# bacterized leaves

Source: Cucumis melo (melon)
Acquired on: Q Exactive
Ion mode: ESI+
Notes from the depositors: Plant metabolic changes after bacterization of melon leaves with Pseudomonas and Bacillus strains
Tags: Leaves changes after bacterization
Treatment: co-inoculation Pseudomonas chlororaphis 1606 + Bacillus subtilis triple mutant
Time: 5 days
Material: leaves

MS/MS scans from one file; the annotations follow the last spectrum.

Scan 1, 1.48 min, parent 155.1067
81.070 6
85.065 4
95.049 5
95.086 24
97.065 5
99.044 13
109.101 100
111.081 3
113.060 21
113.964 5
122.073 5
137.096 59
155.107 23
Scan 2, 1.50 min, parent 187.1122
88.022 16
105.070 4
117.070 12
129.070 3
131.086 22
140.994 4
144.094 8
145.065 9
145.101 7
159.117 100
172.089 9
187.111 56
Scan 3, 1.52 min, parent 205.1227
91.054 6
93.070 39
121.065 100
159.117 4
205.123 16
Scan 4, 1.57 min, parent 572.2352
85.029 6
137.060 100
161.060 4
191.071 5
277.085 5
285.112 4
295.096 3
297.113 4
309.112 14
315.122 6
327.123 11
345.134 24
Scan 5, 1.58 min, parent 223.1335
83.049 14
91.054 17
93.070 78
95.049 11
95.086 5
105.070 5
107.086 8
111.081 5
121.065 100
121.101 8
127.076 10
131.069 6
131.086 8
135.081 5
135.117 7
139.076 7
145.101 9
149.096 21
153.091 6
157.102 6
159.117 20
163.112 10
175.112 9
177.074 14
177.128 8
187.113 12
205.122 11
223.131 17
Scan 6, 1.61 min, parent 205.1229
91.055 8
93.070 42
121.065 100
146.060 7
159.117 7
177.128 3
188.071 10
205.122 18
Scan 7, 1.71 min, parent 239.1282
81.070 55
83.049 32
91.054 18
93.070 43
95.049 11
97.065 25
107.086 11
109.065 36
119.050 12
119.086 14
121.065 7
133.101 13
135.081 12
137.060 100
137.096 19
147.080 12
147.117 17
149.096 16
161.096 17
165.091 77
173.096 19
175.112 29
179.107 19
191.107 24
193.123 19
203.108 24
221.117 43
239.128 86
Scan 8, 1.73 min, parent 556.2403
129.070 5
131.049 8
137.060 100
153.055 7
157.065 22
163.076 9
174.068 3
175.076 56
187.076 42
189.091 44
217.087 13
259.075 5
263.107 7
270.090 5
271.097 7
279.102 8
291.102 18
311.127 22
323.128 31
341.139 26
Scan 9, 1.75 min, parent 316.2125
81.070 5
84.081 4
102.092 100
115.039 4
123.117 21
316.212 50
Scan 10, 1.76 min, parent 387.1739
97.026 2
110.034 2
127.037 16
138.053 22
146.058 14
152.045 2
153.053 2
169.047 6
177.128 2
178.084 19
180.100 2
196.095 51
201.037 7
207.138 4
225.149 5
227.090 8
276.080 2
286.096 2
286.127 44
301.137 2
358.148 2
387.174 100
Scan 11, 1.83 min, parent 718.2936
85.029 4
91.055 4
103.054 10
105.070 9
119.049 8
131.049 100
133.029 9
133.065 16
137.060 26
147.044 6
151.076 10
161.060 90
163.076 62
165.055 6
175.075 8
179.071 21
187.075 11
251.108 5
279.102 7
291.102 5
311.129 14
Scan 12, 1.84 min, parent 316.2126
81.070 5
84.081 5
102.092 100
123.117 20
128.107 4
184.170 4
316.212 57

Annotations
1 (155.1067): C9H15O2+; most likely C9H14O2 as [M+H]+. No structure assigned.
Peak assignments: m/z 155.107 C9H15O2+ precursor; m/z 137.096 C9H13O+; m/z 113.060 C6H9O2+; m/z 109.101 C8H13+; m/z 99.044 C5H7O2+; m/z 97.065 C6H9O+; m/z 95.086 C7H11+; m/z 95.049 C6H7O+; m/z 81.070 C6H9+
Candidates for C9H14O2 [M+H]+, with the chance of each: 2-nonen-4-olide, CCCCCC1C=CC(=O)O1: 43%; 2-butan-2-yl-2,3-dihydropyran-6-one, CCC(C)C1CC=CC(=O)O1: 5%; 2-butyl-3-methyl-2H-furan-5-one, CCCCC1OC(=O)C=C1C: 3%; none of these: 49%
2 (187.1122): Composition C13H15O+; not identified further.
Peak assignments: m/z 187.111 C13H15O+ precursor; m/z 159.117 C12H15+; m/z 145.101 C11H13+; m/z 145.065 C10H9O+; m/z 131.086 C10H11+; m/z 117.070 C9H9+
3 (205.1227): Composition C13H17O2+; not identified further.
Peak assignments: m/z 205.123 C13H17O2+ precursor; m/z 159.117 C12H15+; m/z 121.065 C8H9O+; m/z 93.070 C7H9+; m/z 91.054 C7H7+
4 (572.2352): C26H38NO13+; most likely C26H34O13 as [M+NH4]+. No structure assigned.
Peak assignments: m/z 345.134 C19H21O6+; m/z 315.122 C18H19O5+; m/z 309.112 C19H17O4+; m/z 297.113 C18H17O4+; m/z 191.071 C11H11O3+; m/z 137.060 C8H9O2+; m/z 85.029 C4H5O2+
Candidates for C26H34O13 [M+NH4]+, with the chance of each: COc1cc(C2OCC(O)(Cc3ccc(OC4OC(CO)C(O)C(O)C4O)c(OC)c3)C2(O)CO)ccc1O: 6%; COc1cc(CC2(O)COC(c3ccc(OC4OC(CO)C(O)C(O)C4O)c(OC)c3)C2(O)CO)ccc1O: 4%; none of these: 90%
5 (223.1335): Composition C13H19O3+; not identified further. Estimated probability 1.00.
Peak assignments: m/z 223.131 C13H19O3+ precursor; m/z 205.122 C13H17O2+; m/z 187.113 C13H15O+; m/z 177.128 C12H17O+; m/z 175.112 C12H15O+; m/z 163.112 C11H15O+; m/z 159.117 C12H15+; m/z 157.102 C12H13+; m/z 153.091 C9H13O2+; m/z 149.096 C10H13O+; m/z 145.101 C11H13+; m/z 139.076 C8H11O2+; m/z 135.117 C10H15+; m/z 135.081 C9H11O+; m/z 131.086 C10H11+; m/z 127.076 C7H11O2+; m/z 121.101 C9H13+; m/z 121.065 C8H9O+; m/z 111.081 C7H11O+; m/z 107.086 C8H11+; m/z 105.070 C8H9+; m/z 95.086 C7H11+; m/z 95.049 C6H7O+; m/z 93.070 C7H9+; m/z 91.054 C7H7+; m/z 83.049 C5H7O+
6 (205.1229): Composition C13H17O2+; not identified further.
Peak assignments: m/z 205.122 C13H17O2+ precursor; m/z 159.117 C12H15+; m/z 121.065 C8H9O+; m/z 93.070 C7H9+; m/z 91.055 C7H7+
7 (239.1282): C13H19O4+; most likely C13H18O4 as [M+H]+. No structure assigned.
Peak assignments: m/z 239.128 C13H19O4+ precursor; m/z 221.117 C13H17O3+; m/z 203.108 C13H15O2+; m/z 193.123 C12H17O2+; m/z 191.107 C12H15O2+; m/z 179.107 C11H15O2+; m/z 175.112 C12H15O+; m/z 173.096 C12H13O+; m/z 165.091 C10H13O2+; m/z 161.096 C11H13O+; m/z 149.096 C10H13O+; m/z 147.117 C11H15+; m/z 147.080 C10H11O+; m/z 137.096 C9H13O+; m/z 137.060 C8H9O2+; m/z 135.081 C9H11O+; m/z 133.101 C10H13+; m/z 121.065 C8H9O+; m/z 119.086 C9H11+; m/z 119.050 C8H7O+; m/z 109.065 C7H9O+; m/z 107.086 C8H11+; m/z 97.065 C6H9O+; m/z 95.049 C6H7O+; m/z 93.070 C7H9+; m/z 91.054 C7H7+; m/z 83.049 C5H7O+; m/z 81.070 C6H9+
8 (556.2403): C26H34O12, [M+NH4]+, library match (level 2). SMILES COc1cc(C(O)C2COC(c3ccc(OC4OC(CO)C(O)C(O)C4O)c(OC)c3)C2CO)ccc1O Isomers are not excluded.
Peak assignments: m/z 291.102 C19H15O3+; m/z 279.102 C18H15O3+; m/z 271.097 C16H15O4+; m/z 217.087 C13H13O3+; m/z 189.091 C12H13O2+; m/z 187.076 C12H11O2+; m/z 175.076 C11H11O2+; m/z 163.076 C10H11O2+; m/z 157.065 C11H9O+; m/z 153.055 C8H9O3+; m/z 137.060 C8H9O2+
9 (316.2125): C16H30NO5+; most likely C16H29NO5 as [M+H]+. No structure assigned.
Peak assignments: m/z 316.212 C16H30NO5+ precursor; m/z 123.117 C9H15+; m/z 115.039 C5H7O3+; m/z 102.092 C5H12NO+; m/z 84.081 C5H10N+; m/z 81.070 C6H9+
Candidates for C16H29NO5 [M+H]+, with the chance of each: COC(=O)CCC(=O)OCCN1C(C)(C)CC(O)CC1(C)C: 11%; CC1(C)CC(OC(=O)CCCC(=O)O)CC(C)(C)N1CCO (in silico): 3%; COC(=O)CCC(=O)OC1CC(C)(C)N(CCO)C(C)(C)C1 (in silico): 3%; none of these: 83%
10 (387.1739): Unassigned.
11 (718.2936): C32H48NO17+; most likely C32H44O17 as [M+NH4]+. No structure assigned.
Peak assignments: m/z 311.129 C19H19O4+; m/z 291.102 C19H15O3+; m/z 279.102 C18H15O3+; m/z 251.108 C17H15O2+; m/z 187.075 C12H11O2+; m/z 179.071 C10H11O3+; m/z 175.075 C11H11O2+; m/z 165.055 C9H9O3+; m/z 163.076 C10H11O2+; m/z 161.060 C10H9O2+; m/z 151.076 C9H11O2+; m/z 147.044 C9H7O2+; m/z 137.060 C8H9O2+; m/z 133.065 C9H9O+; m/z 133.029 C8H5O2+; m/z 131.049 C9H7O+; m/z 119.049 C8H7O+; m/z 105.070 C8H9+; m/z 103.054 C8H7+; m/z 91.055 C7H7+
Candidates for C32H44O17 [M+NH4]+, with the chance of each: COc1cc(C=CCOC2OC(CO)C(O)C(O)C2O)ccc1OC(CO)C(O)c1ccc(OC2OC(CO)C(O)C(O)C2O)c(OC)c1: 14%; COc1cc(C=CCO)ccc1OC(CO)C(OC1OC(CO)C(O)C(O)C1O)c1ccc(OC2OC(CO)C(O)C(O)C2O)c(OC)c1 (in silico): 3%; none of these: 83%
12 (316.2126): C16H30NO5+; most likely C16H29NO5 as [M+H]+. No structure assigned. Estimated probability 0.91.
Peak assignments: m/z 316.212 C16H30NO5+ precursor; m/z 123.117 C9H15+; m/z 102.092 C5H12NO+; m/z 84.081 C5H10N+; m/z 81.070 C6H9+
Candidates for C16H29NO5 [M+H]+, with the chance of each: COC(=O)CCC(=O)OCCN1C(C)(C)CC(O)CC1(C)C: 11%; CC1(C)CC(OC(=O)CCCC(=O)O)CC(C)(C)N1CCO (in silico): 3%; COC(=O)CCC(=O)OC1CC(C)(C)N(CCO)C(C)(C)C1 (in silico): 3%; none of these: 83%
